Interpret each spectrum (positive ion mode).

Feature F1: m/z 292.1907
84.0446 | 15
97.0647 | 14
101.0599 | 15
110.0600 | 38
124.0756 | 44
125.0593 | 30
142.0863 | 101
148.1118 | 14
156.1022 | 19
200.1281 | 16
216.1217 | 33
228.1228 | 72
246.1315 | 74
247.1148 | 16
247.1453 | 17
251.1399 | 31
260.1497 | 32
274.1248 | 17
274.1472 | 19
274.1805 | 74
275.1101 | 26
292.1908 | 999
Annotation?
Ion formula C17H26NO3+; adduct and structure open. RT = 4.0 min.
Peak assignments: m/z 84.0446 C4H6NO+ | m/z 97.0647 C6H9O+ | m/z 101.0599 C5H9O2+ | m/z 110.0600 C6H8NO+ | m/z 124.0756 C7H10NO+ | m/z 125.0593 C7H9O2+ | m/z 142.0863 C7H12NO2+ | m/z 148.1118 C10H14N+ | m/z 156.1022 C8H14NO2+ | m/z 200.1281 C10H18NO3+ (C7H8 lost) | m/z 274.1805 C17H24NO2+ (H2O lost) | m/z 292.1908 C17H26NO3+ precursor

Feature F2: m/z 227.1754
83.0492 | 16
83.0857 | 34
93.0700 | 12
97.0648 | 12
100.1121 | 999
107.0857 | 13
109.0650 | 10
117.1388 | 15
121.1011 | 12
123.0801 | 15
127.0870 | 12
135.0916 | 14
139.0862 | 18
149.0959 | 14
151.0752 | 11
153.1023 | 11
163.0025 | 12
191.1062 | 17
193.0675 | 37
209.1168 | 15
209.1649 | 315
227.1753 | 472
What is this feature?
Ion formula C12H23N2O2+; adduct and structure open. RT = 4.0 min.
Peak assignments: m/z 100.1121 C6H14N+ | m/z 209.1649 C12H21N2O+ (H2O lost) | m/z 227.1753 C12H23N2O2+ precursor

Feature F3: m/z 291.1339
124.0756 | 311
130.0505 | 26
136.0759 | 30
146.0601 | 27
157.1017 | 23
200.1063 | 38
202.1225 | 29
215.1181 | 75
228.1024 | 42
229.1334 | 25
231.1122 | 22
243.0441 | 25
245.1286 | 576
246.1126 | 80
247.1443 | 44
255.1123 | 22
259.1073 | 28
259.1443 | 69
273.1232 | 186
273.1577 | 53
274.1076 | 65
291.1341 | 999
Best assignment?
Ion formula C15H19N2O4+; adduct and structure open. RT = 4.0 min.
Peak assignments: m/z 124.0756 C7H10NO+ | m/z 130.0505 C5H8NO3+ | m/z 136.0759 C8H10NO+ | m/z 146.0601 C9H8NO+ | m/z 200.1063 C13H14NO+ (C2H5NO3 lost) | m/z 202.1225 C13H16NO+ (C2H3NO3 lost) | m/z 215.1181 C13H15N2O+ (C2H4O3 lost) | m/z 228.1024 C14H14NO2+ (CH5NO2 lost) | m/z 229.1334 C14H17N2O+ (CH2O3 lost) | m/z 245.1286 C14H17N2O2+ (CH2O2 lost) | m/z 246.1126 C14H16NO3+ (CH3NO lost) | m/z 247.1443 C14H19N2O2+ (CO2 lost) | m/z 259.1073 C14H15N2O3+ (CH4O lost) | m/z 273.1232 C15H17N2O3+ (H2O lost) | m/z 274.1076 C15H16NO4+ (NH3 lost) | m/z 291.1341 C15H19N2O4+ precursor

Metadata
Source given for the study: environmental samples
Mass spectrometer: Q Exactive
Extract: solid phase extraction (PPL), methanol
Method: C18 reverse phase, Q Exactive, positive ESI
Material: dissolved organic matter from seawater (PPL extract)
Study: Lab ETNP 2017 and 2018
